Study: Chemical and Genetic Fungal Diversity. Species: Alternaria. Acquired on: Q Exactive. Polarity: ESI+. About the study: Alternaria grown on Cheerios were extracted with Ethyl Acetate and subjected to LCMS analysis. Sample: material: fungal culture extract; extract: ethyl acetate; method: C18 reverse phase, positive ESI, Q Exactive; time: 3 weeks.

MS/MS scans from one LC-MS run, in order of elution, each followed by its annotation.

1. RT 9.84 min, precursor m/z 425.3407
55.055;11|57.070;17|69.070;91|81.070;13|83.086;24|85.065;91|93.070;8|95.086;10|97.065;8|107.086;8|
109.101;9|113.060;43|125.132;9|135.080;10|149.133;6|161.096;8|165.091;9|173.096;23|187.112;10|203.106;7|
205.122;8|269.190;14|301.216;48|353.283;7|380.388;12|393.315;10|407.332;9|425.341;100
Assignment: Ion C29H45O2+, likely [M+H]+ of C29H44O2; structure open. Likely class: Steroids and steroid derivatives.
Annotated peaks: m/z 425.341 C29H45O2+ (precursor); m/z 407.332 C29H43O+ (H2O lost); m/z 393.315 C28H41O+ (CH4O lost); m/z 353.283 C25H37O+ (C4H8O lost); m/z 301.216 C20H29O2+; m/z 269.190 C19H25O+; m/z 205.122 C13H17O2+; m/z 203.106 C13H15O2+; m/z 187.112 C13H15O+; m/z 173.096 C12H13O+; m/z 165.091 C10H13O2+; m/z 161.096 C11H13O+; m/z 149.133 C11H17+; m/z 135.080 C9H11O+; m/z 125.132 C9H17+; m/z 113.060 C6H9O2+; m/z 109.101 C8H13+; m/z 107.086 C8H11+; m/z 97.065 C6H9O+; m/z 95.086 C7H11+; m/z 93.070 C7H9+; m/z 85.065 C5H9O+; m/z 83.086 C6H11+; m/z 81.070 C6H9+; m/z 69.070 C5H9+; m/z 57.070 C4H9+; m/z 55.055 C4H7+

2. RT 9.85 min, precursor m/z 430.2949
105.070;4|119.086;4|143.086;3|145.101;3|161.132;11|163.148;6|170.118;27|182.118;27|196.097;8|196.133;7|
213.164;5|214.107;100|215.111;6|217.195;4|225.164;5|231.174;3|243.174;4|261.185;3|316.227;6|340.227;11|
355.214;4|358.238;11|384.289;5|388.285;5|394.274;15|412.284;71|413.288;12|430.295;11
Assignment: C26H39NO4, [M+H]+, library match (level 2). SMILES CCC(C)c1c(O)c(C(=O)C2C3C(C)CC(C)CC3C=CC2C2(C)OC2C)c(O)n1C.
Annotated peaks: m/z 430.295 C26H40NO4+ (precursor); m/z 412.284 C26H38NO3+ (H2O lost); m/z 394.274 C26H36NO2+ (2 H2O lost); m/z 388.285 C24H38NO3+ (C2H2O lost); m/z 384.289 C25H38NO2+ (CH2O2 lost); m/z 358.238 C22H32NO3+ from *C1C=CC2CC(C)CC(C)C2C1C(=O)c1c(O)c(C(C)CC)n(C)c1O; m/z 340.227 C22H30NO2+ (C4H10O2 lost); m/z 316.227 C20H30NO2+; m/z 261.185 C17H25O2+ from *C(=O)C1C2C(C)CC(C)CC2C=CC1C1(C)OC1C; m/z 243.174 C17H23O+; m/z 231.174 C16H23O+; m/z 225.164 C17H21+; m/z 217.195 C16H25+; m/z 214.107 C10H16NO4+; m/z 213.164 C16H21+; m/z 196.133 C11H18NO2+; m/z 196.097 C10H14NO3+ from *C(=O)c1c(O)c(C(C)CC)n(C)c1O; m/z 182.118 C10H16NO2+; m/z 170.118 C9H16NO2+ from *c1c(O)c(C(C)CC)n(C)c1O; m/z 163.148 C12H19+; m/z 161.132 C12H17+; m/z 145.101 C11H13+; m/z 143.086 C11H11+; m/z 119.086 C9H11+; m/z 105.070 C8H9+

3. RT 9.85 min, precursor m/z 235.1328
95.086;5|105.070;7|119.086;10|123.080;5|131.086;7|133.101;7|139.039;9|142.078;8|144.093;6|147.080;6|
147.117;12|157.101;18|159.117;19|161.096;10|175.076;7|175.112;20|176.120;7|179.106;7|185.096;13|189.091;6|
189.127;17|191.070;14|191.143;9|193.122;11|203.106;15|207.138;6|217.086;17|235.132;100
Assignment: The ion is C14H19O3+. Likely class: Pyrans.
Annotated peaks: m/z 235.132 C14H19O3+ (precursor); m/z 207.138 C13H19O2+ (CO lost); m/z 203.106 C13H15O2+ (CH4O lost); m/z 193.122 C12H17O2+ (C2H2O lost); m/z 191.143 C13H19O+ (CO2 lost); m/z 191.070 C11H11O3+ (C3H8 lost); m/z 189.127 C13H17O+ (CH2O2 lost); m/z 189.091 C12H13O2+ (C2H6O lost); m/z 185.096 C13H13O+ (CH6O2 lost); m/z 179.106 C11H15O2+ (C3H4O lost); m/z 176.120 C12H16O+•; m/z 175.112 C12H15O+ (C2H4O2 lost); m/z 175.076 C11H11O2+ (C3H8O lost); m/z 161.096 C11H13O+ (C3H6O2 lost); m/z 159.117 C12H15+ (C2H4O3 lost); m/z 157.101 C12H13+ (C2H6O3 lost); m/z 147.080 C10H11O+ (C4H8O2 lost); m/z 144.093 C11H12+•; m/z 142.078 C11H10+•; m/z 139.039 C7H7O3+ (C7H12 lost); m/z 131.086 C10H11+; m/z 123.080 C8H11O+; m/z 119.086 C9H11+; m/z 105.070 C8H9+; m/z 95.086 C7H11+

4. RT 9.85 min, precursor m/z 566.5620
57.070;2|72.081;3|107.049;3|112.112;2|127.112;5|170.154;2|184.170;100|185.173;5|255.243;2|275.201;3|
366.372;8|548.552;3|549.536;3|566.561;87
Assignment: Ion C35H72N3O2+, likely [M+H]+ of C35H71N3O2; structure open. Likely class: Fatty Acyls.
Annotated peaks: m/z 566.561 C35H72N3O2+ (precursor); m/z 366.372 C24H48NO+; m/z 184.170 C11H22NO+; m/z 127.112 C8H15O+
Structure candidates for C35H71N3O2 [M+H]+, most likely first: CCCCCCCCCCCCCCCCCCCC(=O)NCCCCNCCCNC(=O)CCCCCCC (in silico) 0.14; something else 0.86

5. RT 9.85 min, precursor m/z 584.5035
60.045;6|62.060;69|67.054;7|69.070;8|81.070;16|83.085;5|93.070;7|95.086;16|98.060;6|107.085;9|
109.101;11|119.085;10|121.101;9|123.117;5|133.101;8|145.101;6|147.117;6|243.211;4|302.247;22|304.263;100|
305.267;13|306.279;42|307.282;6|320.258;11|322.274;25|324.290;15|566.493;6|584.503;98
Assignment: Best ion formula, uncertain: C38H66NO3+.
Annotated peaks: m/z 584.503 C38H66NO3+ (precursor); m/z 566.493 C38H64NO2+ (H2O lost); m/z 324.290 C20H38NO2+; m/z 322.274 C20H36NO2+; m/z 320.258 C20H34NO2+; m/z 306.279 C20H36NO+; m/z 304.263 C20H34NO+; m/z 302.247 C20H32NO+; m/z 243.211 C18H27+; m/z 145.101 C11H13+; m/z 123.117 C9H15+; m/z 119.085 C9H11+; m/z 109.101 C8H13+; m/z 107.085 C8H11+; m/z 98.060 C5H8NO+; m/z 95.086 C7H11+; m/z 93.070 C7H9+; m/z 83.085 C6H11+; m/z 81.070 C6H9+; m/z 69.070 C5H9+; m/z 67.054 C5H7+; m/z 62.060 C2H8NO+; m/z 60.045 C2H6NO+
Structure candidates for C38H65NO3 [M+H]+, most likely first: CCC=CCC=CCC=CCCCCCCCC(=O)OCCNC(=O)CCCCCCCC=CCC=CCCCCC (in silico) 0.10; CCC=CCC=CCC=CCCCCCCCC(=O)N(CCO)C(=O)CCCCCCCC=CCC=CCCCCC (in silico) 0.05; something else 0.85

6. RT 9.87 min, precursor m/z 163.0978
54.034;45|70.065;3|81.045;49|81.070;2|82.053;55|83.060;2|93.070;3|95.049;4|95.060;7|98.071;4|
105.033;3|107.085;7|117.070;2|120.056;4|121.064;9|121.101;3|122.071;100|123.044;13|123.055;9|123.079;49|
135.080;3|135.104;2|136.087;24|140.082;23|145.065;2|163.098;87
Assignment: The ion is C8H11N4+.
Annotated peaks: m/z 163.098 C8H11N4+ (precursor); m/z 136.087 C7H10N3+ (HCN lost); m/z 123.079 C6H9N3+•; m/z 122.071 C6H8N3+ (C2H3N lost); m/z 95.060 C5H7N2+ (C3H4N2 lost); m/z 81.045 C4H5N2+ (C4H6N2 lost); m/z 54.034 C3H4N+

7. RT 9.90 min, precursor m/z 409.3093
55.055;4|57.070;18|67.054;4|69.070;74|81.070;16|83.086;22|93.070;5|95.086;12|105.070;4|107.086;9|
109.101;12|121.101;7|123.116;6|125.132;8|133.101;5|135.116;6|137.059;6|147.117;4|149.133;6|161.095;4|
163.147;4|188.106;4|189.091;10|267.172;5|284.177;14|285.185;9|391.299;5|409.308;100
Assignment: The ion is C28H41O2+.
Annotated peaks: m/z 409.308 C28H41O2+ (precursor); m/z 391.299 C28H39O+ (H2O lost); m/z 285.185 C19H25O2+; m/z 284.177 C19H24O2+•; m/z 189.091 C12H13O2+; m/z 163.147 C12H19+; m/z 161.095 C11H13O+; m/z 149.133 C11H17+; m/z 137.059 C8H9O2+; m/z 125.132 C9H17+; m/z 123.116 C9H15+; m/z 109.101 C8H13+; m/z 107.086 C8H11+; m/z 105.070 C8H9+; m/z 95.086 C7H11+; m/z 93.070 C7H9+; m/z 83.086 C6H11+; m/z 81.070 C6H9+; m/z 69.070 C5H9+; m/z 67.054 C5H7+; m/z 57.070 C4H9+; m/z 55.055 C4H7+
Structure candidates, most likely first: ganodesterone, CC(C)C(C)C=CC(C)C1CCC2C3=CC(=O)C4=CC(=O)CCC4(C)C3CCC21C as [M+H]+ 0.22; 3beta,5alpha,9alpha-trihydroxyergosta-7,22-dien-6-one, CC(C)C(C)C=CC(C)C1CCC2C3=CC(=O)C4(O)CC(O)CCC4(C)C3(O)CCC21C as [M+H-2H2O]+ 0.03; something else 0.75

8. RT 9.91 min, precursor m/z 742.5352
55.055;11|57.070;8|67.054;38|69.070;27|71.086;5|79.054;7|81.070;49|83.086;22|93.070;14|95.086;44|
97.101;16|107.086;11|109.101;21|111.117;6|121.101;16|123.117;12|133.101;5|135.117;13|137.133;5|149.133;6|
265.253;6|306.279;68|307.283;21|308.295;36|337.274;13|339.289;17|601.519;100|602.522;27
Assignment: [M+H]+ of PE 36:3, C41H76NO8P (rule-based lipid annotation).
Annotated peaks: m/z 601.519 C39H69O4+; m/z 339.289 C21H39O3+; m/z 337.274 C21H37O3+; m/z 308.295 C20H38NO+; m/z 306.279 C20H36NO+; m/z 265.253 C18H33O+; m/z 149.133 C11H17+; m/z 137.133 C10H17+; m/z 123.117 C9H15+; m/z 111.117 C8H15+; m/z 109.101 C8H13+; m/z 107.086 C8H11+; m/z 97.101 C7H13+; m/z 95.086 C7H11+; m/z 93.070 C7H9+; m/z 83.086 C6H11+; m/z 81.070 C6H9+; m/z 79.054 C6H7+; m/z 71.086 C5H11+; m/z 69.070 C5H9+; m/z 67.054 C5H7+; m/z 57.070 C4H9+; m/z 55.055 C4H7+

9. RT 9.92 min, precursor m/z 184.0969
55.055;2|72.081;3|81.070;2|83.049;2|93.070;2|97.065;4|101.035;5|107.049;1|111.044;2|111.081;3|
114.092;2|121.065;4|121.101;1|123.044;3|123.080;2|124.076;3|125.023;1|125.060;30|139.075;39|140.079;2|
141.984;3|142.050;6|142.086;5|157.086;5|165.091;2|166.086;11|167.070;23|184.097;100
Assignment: Ion C9H14NO3+, likely [M+H]+ of C9H13NO3; structure open.
Annotated peaks: m/z 184.097 C9H14NO3+ (precursor); m/z 167.070 C9H11O3+ (NH3 lost); m/z 166.086 C9H12NO2+ (H2O lost); m/z 157.086 C8H13O3+ (HCN lost); m/z 142.086 C7H12NO2+ (C2H2O lost); m/z 142.050 C6H8NO3+ (C3H6 lost); m/z 139.075 C8H11O2+ (CH3NO lost); m/z 125.060 C7H9O2+ (C2H5NO lost); m/z 124.076 C7H10NO+ (C2H4O2 lost); m/z 123.080 C8H11O+ (CH3NO2 lost); m/z 123.044 C7H7O2+ (C2H7NO lost); m/z 121.065 C8H9O+ (CH5NO2 lost); m/z 114.092 C6H12NO+ (C3H2O2 lost); m/z 111.081 C7H11O+ (C2H3NO2 lost); m/z 111.044 C6H7O2+ (C3H7NO lost); m/z 97.065 C6H9O+ (C3H5NO2 lost); m/z 93.070 C7H9+ (C2H5NO3 lost); m/z 83.049 C5H7O+; m/z 81.070 C6H9+; m/z 72.081 C4H10N+
Structure candidates for C9H13NO3 [M+H]+, most likely first: 3-Aipta, CC(=O)C1=C(O)C(C(C)C)NC1=O 0.15; something else 0.85

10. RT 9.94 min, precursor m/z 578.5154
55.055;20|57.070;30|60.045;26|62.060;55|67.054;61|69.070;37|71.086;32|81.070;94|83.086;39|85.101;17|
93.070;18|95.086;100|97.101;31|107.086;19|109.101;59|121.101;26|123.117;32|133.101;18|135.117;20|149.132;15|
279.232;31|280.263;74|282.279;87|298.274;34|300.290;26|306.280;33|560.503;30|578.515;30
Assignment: Best ion formula, uncertain: C36H68NO4+.
Annotated peaks: m/z 578.515 C36H68NO4+ (precursor); m/z 560.503 C36H66NO3+ (H2O lost); m/z 306.280 C20H36NO+; m/z 300.290 C18H38NO2+; m/z 298.274 C18H36NO2+; m/z 282.279 C18H36NO+; m/z 280.263 C18H34NO+; m/z 279.232 C18H31O2+; m/z 149.132 C11H17+; m/z 123.117 C9H15+; m/z 109.101 C8H13+; m/z 107.086 C8H11+; m/z 97.101 C7H13+; m/z 95.086 C7H11+; m/z 93.070 C7H9+; m/z 85.101 C6H13+; m/z 83.086 C6H11+; m/z 81.070 C6H9+; m/z 71.086 C5H11+; m/z 69.070 C5H9+; m/z 67.054 C5H7+; m/z 62.060 C2H8NO+; m/z 60.045 C2H6NO+; m/z 57.070 C4H9+; m/z 55.055 C4H7+

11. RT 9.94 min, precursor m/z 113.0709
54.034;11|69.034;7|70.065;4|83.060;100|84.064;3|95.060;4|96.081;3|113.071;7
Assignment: The ion is C5H9N2O+.
Annotated peaks: m/z 113.071 C5H9N2O+ (precursor); m/z 83.060 C4H7N2+ (CH2O lost); m/z 69.034 C4H5O+ (CH4N2 lost); m/z 54.034 C3H4N+ (C2H5NO lost)
Structure candidates for C5H8N2O [M+H]+, most likely first: 2H-pyrimidin-1-ylmethanol, OCN1C=CC=NC1 0.24; N#CCCN1COC1 (in silico) 0.03; something else 0.73

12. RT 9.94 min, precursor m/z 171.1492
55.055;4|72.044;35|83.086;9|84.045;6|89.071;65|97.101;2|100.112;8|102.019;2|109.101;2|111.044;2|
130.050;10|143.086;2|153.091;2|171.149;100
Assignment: Ion C9H19N2O+, likely [M+H]+ of C9H18N2O; structure open.
Annotated peaks: m/z 171.149 C9H19N2O+ (precursor); m/z 100.112 C6H14N+ (C3H5NO lost); m/z 89.071 C3H9N2O+ (C6H10 lost); m/z 84.045 C4H6NO+ (C5H13N lost); m/z 83.086 C6H11+ (C3H8N2O lost); m/z 72.044 C3H6NO+ (C6H13N lost); m/z 55.055 C4H7+
Structure candidates for C9H18N2O [M+H]+, most likely first: 3-Cyclohexyl-1,1-dimethylurea, CN(C)C(=O)NC1CCCCC1 0.14; something else 0.86

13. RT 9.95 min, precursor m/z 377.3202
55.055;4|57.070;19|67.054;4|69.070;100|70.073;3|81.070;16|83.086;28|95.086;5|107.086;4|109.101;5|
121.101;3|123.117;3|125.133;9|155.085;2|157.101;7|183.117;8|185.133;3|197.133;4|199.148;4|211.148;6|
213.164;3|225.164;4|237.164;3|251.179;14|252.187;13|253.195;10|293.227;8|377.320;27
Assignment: The ion is C28H41+. Likely class: Steroids and steroid derivatives.
Annotated peaks: m/z 377.320 C28H41+ (precursor); m/z 293.227 C22H29+ (C6H12 lost); m/z 253.195 C19H25+; m/z 252.187 C19H24+•; m/z 251.179 C19H23+; m/z 225.164 C17H21+; m/z 211.148 C16H19+; m/z 199.148 C15H19+; m/z 183.117 C14H15+; m/z 157.101 C12H13+; m/z 125.133 C9H17+; m/z 109.101 C8H13+; m/z 95.086 C7H11+; m/z 83.086 C6H11+; m/z 81.070 C6H9+; m/z 69.070 C5H9+; m/z 57.070 C4H9+; m/z 55.055 C4H7+

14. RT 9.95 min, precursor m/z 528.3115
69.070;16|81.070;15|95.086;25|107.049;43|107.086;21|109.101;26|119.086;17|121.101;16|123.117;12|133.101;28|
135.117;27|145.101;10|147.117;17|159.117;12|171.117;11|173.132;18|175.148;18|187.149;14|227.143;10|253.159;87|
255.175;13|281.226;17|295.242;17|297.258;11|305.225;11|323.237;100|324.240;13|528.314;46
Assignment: The ion is C34H42NO4+.
Annotated peaks: m/z 528.314 C34H42NO4+ (precursor); m/z 323.237 C23H31O+; m/z 297.258 C22H33+; m/z 295.242 C22H31+; m/z 281.226 C21H29+; m/z 253.159 C18H21O+; m/z 227.143 C16H19O+; m/z 187.149 C14H19+; m/z 175.148 C13H19+; m/z 173.132 C13H17+; m/z 171.117 C13H15+; m/z 159.117 C12H15+; m/z 145.101 C11H13+; m/z 123.117 C9H15+; m/z 119.086 C9H11+; m/z 109.101 C8H13+; m/z 107.086 C8H11+; m/z 107.049 C7H7O+; m/z 95.086 C7H11+; m/z 81.070 C6H9+; m/z 69.070 C5H9+

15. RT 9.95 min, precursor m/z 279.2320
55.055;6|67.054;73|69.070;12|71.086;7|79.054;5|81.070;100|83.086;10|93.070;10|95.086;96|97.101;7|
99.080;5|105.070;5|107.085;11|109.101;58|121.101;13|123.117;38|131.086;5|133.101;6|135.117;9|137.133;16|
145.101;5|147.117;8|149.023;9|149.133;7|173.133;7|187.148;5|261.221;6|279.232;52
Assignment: The ion is C18H31O2+. Likely class: Fatty Acyls.
Annotated peaks: m/z 279.232 C18H31O2+ (precursor); m/z 261.221 C18H29O+ (H2O lost); m/z 149.133 C11H17+; m/z 145.101 C11H13+; m/z 137.133 C10H17+; m/z 131.086 C10H11+; m/z 123.117 C9H15+; m/z 109.101 C8H13+; m/z 107.085 C8H11+; m/z 105.070 C8H9+; m/z 99.080 C6H11O+; m/z 97.101 C7H13+; m/z 95.086 C7H11+; m/z 93.070 C7H9+; m/z 83.086 C6H11+; m/z 81.070 C6H9+; m/z 79.054 C6H7+; m/z 71.086 C5H11+; m/z 69.070 C5H9+; m/z 67.054 C5H7+; m/z 55.055 C4H7+

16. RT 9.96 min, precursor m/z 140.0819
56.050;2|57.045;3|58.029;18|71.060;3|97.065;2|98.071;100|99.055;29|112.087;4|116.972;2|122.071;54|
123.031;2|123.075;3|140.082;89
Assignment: Ion C6H10N3O+, likely [M+H]+ of C6H9N3O; structure open. Likely class: Organonitrogen compounds.
Annotated peaks: m/z 140.082 C6H10N3O+ (precursor); m/z 122.071 C6H8N3+ (H2O lost); m/z 99.055 C4H7N2O+ (C2H3N lost); m/z 98.071 C4H8N3+ (C2H2O lost); m/z 58.029 C2H4NO+ (C4H6N2 lost)
Structure candidates for C6H9N3O [M+H]+, most likely first: N-(1-methylpyrazol-4-yl)acetamide, CC(=O)Nc1cnn(C)c1 0.07; N-(2-methyl-1H-imidazol-5-yl)acetamide, CC(=O)Nc1cnc(C)[nH]1 0.06; something else 0.87

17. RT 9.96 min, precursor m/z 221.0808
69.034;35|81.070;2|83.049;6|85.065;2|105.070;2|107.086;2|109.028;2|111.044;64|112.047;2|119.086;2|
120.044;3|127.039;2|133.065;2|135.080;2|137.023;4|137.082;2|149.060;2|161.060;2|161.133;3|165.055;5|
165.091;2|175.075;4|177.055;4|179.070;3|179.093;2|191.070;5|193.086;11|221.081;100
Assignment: The ion is C12H13O4+.
Annotated peaks: m/z 221.081 C12H13O4+ (precursor); m/z 193.086 C11H13O3+ (CO lost); m/z 191.070 C11H11O3+ (CH2O lost); m/z 177.055 C10H9O3+ (C2H4O lost); m/z 175.075 C11H11O2+ (CH2O2 lost); m/z 165.055 C9H9O3+ (C3H4O lost); m/z 137.023 C7H5O3+ (C5H8O lost); m/z 111.044 C6H7O2+; m/z 83.049 C5H7O+; m/z 69.034 C4H5O+

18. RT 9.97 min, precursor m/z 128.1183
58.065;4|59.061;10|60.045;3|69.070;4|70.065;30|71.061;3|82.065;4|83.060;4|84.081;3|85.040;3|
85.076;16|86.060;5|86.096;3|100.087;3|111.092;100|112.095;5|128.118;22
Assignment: The ion is C6H14N3+.
Annotated peaks: m/z 128.118 C6H14N3+ (precursor); m/z 111.092 C6H11N2+ (NH3 lost); m/z 85.076 C4H9N2+ (C2H5N lost); m/z 83.060 C4H7N2+ (C2H7N lost); m/z 70.065 C4H8N+ (C2H6N2 lost); m/z 59.061 C2H7N2+ (C4H7N lost); m/z 58.065 C3H8N+ (C3H6N2 lost)
Structure candidates for C6H13N3 [M+H]+, most likely first: 2-(2-methyl-4,5-dihydroimidazol-1-yl)ethanamine, CC1=NCCN1CCN 0.10; something else 0.90

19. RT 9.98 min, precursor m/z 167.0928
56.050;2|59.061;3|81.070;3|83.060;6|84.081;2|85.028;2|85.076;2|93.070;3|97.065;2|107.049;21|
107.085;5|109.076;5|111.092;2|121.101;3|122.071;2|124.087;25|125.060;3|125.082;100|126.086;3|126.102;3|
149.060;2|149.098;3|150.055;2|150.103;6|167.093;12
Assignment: Ion C7H11N4O+, likely [M+H]+ of C7H10N4O; structure open. Likely class: Organonitrogen compounds.
Annotated peaks: m/z 167.093 C7H11N4O+ (precursor); m/z 125.082 C5H9N4+ (C2H2O lost); m/z 124.087 C6H10N3+ (HNCO lost); m/z 109.076 C6H9N2+ (CH2N2O lost); m/z 83.060 C4H7N2+ (C3H4N2O lost)
Structure candidates for C7H10N4O [M+H]+, most likely first: CC(=O)Nc1nc(C)nc(C)n1 (in silico) 0.06; CC(=O)Nc1nnc(C)c(C)n1 (in silico) 0.05; N-[6-(methylamino)pyrimidin-4-yl]acetamide, CNc1cc(NC(C)=O)ncn1 0.04; something else 0.85

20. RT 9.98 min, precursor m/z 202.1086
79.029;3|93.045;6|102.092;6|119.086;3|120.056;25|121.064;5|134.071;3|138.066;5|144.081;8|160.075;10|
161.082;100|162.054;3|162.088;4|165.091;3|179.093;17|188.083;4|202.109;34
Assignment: The ion is C10H12N5+.
Annotated peaks: m/z 202.109 C10H12N5+ (precursor); m/z 161.082 C8H9N4+ (C2H3N lost); m/z 160.075 C8H8N4+•; m/z 120.056 C6H6N3+ (C4H6N2 lost); m/z 93.045 C5H5N2+
